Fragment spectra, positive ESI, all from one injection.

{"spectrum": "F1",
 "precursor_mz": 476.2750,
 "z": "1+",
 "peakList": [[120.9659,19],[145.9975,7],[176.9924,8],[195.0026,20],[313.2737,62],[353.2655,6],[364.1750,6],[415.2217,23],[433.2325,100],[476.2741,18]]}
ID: Lipid LPE 16:0 (C21H44NO7P, [M+Na]+), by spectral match. Compound class: lysophosphatidylethanolamine. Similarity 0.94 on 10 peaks. Eluted at 616 s.
Assigned peaks: m/z 145.9975 C2H6NNaO3P+; m/z 176.9924 C3H7NaO5P+; m/z 195.0026 C3H9NaO6P+; m/z 313.2737 C19H37O3+; m/z 353.2655 C19H38NaO4+; m/z 415.2217 C19H37NaO6P+ (C2H7NO lost); m/z 433.2325 C19H39NaO7P+ (C2H5N lost); m/z 476.2741 C21H44NNaO7P+ precursor

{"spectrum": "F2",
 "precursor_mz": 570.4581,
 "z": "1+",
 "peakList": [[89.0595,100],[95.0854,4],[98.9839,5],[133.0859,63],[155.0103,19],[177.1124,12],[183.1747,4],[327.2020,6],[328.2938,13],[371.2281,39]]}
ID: Ion C29H64NO9+, likely [M+NH4]+ of C29H60O9; structure open. Likely class: Organooxygen compounds. Eluted at 576 s.
Assigned peaks: m/z 89.0595 C4H9O2+; m/z 95.0854 C7H11+; m/z 133.0859 C6H13O3+; m/z 177.1124 C8H17O4+; m/z 183.1747 C12H23O+; m/z 327.2020 C14H31O8+; m/z 371.2281 C16H35O9+
Structure candidates for C29H60O9 [M+NH4]+, most likely first: 26% CCCCCCCCCCCC(C)OCCOCCOCCOCCOCCOCCOCCOCCO; 14% CCCCCCCCCCCCCOCCOCCOCCOCCOCCOCCOCCOCCO; 4% CCCCCCCCCCC(CC)OCCOCCOCCOCCOCCOCCOCCOCCO (in silico); 3% CCCCCCC(CCCCCC)OCCOCCOCCOCCOCCOCCOCCOCCO (in silico); 53% none of these

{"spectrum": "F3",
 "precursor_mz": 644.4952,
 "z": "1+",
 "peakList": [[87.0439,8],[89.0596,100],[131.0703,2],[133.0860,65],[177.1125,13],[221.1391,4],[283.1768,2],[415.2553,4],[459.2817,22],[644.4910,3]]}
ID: Ion C32H70NO11+, likely [M+NH4]+ of C32H66O11; structure open. Likely class: Organooxygen compounds. Eluted at 620 s.
Assigned peaks: m/z 87.0439 C4H7O2+; m/z 89.0596 C4H9O2+; m/z 133.0860 C6H13O3+; m/z 177.1125 C8H17O4+; m/z 644.4910 C32H70NO11+ precursor
Structure candidates for C32H66O11 [M+NH4]+, most likely first: 37% CCCCCCCCCCCCOCCOCCOCCOCCOCCOCCOCCOCCOCCOCCO; 6% CC(C)CC(C)CC(CC(C)C)OCCOCCOCCOCCOCCOCCOCCOCCOCCOCCO; 4% CCCCCCCCCCC(C)OCCOCCOCCOCCOCCOCCOCCOCCOCCOCCO (in silico); 53% none of these

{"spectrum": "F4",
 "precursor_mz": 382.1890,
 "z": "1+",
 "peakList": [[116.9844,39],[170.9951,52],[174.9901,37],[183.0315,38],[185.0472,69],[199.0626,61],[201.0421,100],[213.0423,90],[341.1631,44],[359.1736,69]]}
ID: No confident match or formula. Eluted at 617 s.

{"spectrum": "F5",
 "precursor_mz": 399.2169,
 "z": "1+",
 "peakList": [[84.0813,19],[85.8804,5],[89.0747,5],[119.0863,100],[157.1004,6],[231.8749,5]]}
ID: Unassigned. Eluted at 594 s.

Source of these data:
Source: Amycolatopsis japonicum
Instrument: Orbitrap ID-X
Study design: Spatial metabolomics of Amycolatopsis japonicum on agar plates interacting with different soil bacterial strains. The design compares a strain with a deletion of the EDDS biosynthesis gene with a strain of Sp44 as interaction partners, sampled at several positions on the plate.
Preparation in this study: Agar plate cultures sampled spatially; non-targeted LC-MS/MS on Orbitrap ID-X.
Sample: genotype: EDDS gene deletion mutant; setting: agar plate
Data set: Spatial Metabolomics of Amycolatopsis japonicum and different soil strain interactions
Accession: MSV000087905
